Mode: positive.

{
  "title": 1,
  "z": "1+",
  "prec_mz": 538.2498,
  "data": {"68.061": 5, "72.081": [19, "C4H10N+"], "86.096": [42, "C5H12N+"], "120.081": [100, "C8H10N+"], "188.133": 6, "201.124": [25, "C9H17N2O3+"], "205.097": [20, "C11H13N2O2+"], "219.135": [6, "C9H19N2O4+"], "320.123": [48, "C15H18N3O5+"], "374.717": 6, "405.216": 7}
}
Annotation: Likely formula C24H35N5O9 ([M+H]+, ion C24H36N5O9+). Likely class: Polypeptides. It comes off at 152 s.

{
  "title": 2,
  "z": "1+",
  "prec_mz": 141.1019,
  "data": {"56.050": [8, "C3H6N+ (loss of C4H7NO)"], "58.066": [17, "C3H8N+ (loss of C4H5NO)"], "59.061": [23, "C2H7N2+ (loss of C5H6O)"], "59.931": 8, "69.045": [12, "C3H5N2+ (loss of C4H8O)"], "70.065": [74, "C4H8N+ (loss of C3H5NO)"], "72.081": [32, "C4H10N+ (loss of C3H3NO)"], "72.937": 8, "74.097": [38, "C4H12N+ (loss of C3HNO)"], "82.065": [16, "C5H8N+ (loss of C2H5NO)"], "83.049": [15, "C5H7O+ (loss of C2H6N2)"], "96.081": [36, "C6H10N+ (loss of CH3NO)"], "98.071": 9, "98.096": [55, "C6H12N+ (loss of HNCO)"], "99.092": [69, "C5H11N2+ (loss of C2H2O)"], "100.075": [14, "C5H10NO+ (loss of C2H3N)"], "100.112": 10, "113.964": 8, "116.972": 7, "118.967": 46, "124.112": 38, "141.102": [100, "precursor"]}
}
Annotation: The ion is C7H13N2O+. It comes off at 706 s.

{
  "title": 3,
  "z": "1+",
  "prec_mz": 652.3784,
  "data": {"57.070": 3, "60.081": 2, "71.086": [6, "C5H11+"], "79.054": 3, "81.070": 2, "86.096": [17, "C5H12N+"], "95.085": [5, "C7H11+"], "97.064": 2, "97.101": 2, "104.107": 2, "109.101": 2, "111.044": 3, "125.000": [8, "C2H6O4P+"], "125.059": [15, "C7H9O2+"], "135.044": [6, "C8H7O2+"], "153.054": [6, "C8H9O3+"], "171.065": [7, "C8H11O4+"], "184.073": [100, "C5H15NO4P+"], "185.076": 7, "245.101": 2, "341.305": [8, "C21H41O3+"], "511.362": [12, "C29H51O7+ (loss of C2H8NO4P)"]}
}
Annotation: The ion is C31H59NO11P+. Likely class: Glycerophospholipids. It comes off at 421 s.

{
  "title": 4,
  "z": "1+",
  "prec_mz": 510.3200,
  "data": {"60.082": 3, "86.097": [20, "C5H12N+"], "104.107": [96, "C5H14NO+"], "124.999": [5, "C2H6O4P+"], "148.111": 4, "154.142": 3, "184.073": [100, "C5H15NO4P+"], "223.875": 4, "492.309": [6, "C24H47NO7P+ (loss of H2O)"], "510.323": [5, "precursor"]}
}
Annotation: The ion is C24H49NO8P+. Likely class: Glycerophospholipids. It comes off at 292 s.

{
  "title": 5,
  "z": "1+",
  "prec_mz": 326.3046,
  "data": {"57.981": 4, "62.060": [100, "C2H8NO+"], "83.086": [5, "C6H11+"], "84.056": 4, "95.086": [5, "C7H11+"], "107.085": [5, "C8H11+"], "114.844": 4, "142.112": 6, "172.203": 5, "242.832": 5, "307.367": 5, "326.305": [21, "precursor"]}
}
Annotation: [M+H]+ of NAE 18:1, C20H39NO2 (rule-based lipid annotation). It comes off at 446 s.

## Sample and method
Sample origin: Mus musculus
Instrument: Q Exactive
Preparation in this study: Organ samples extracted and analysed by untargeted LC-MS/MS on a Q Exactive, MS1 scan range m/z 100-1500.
Sex: female
Material: heart
Project: ABX 3D Mouse Plates 22-28
MassIVE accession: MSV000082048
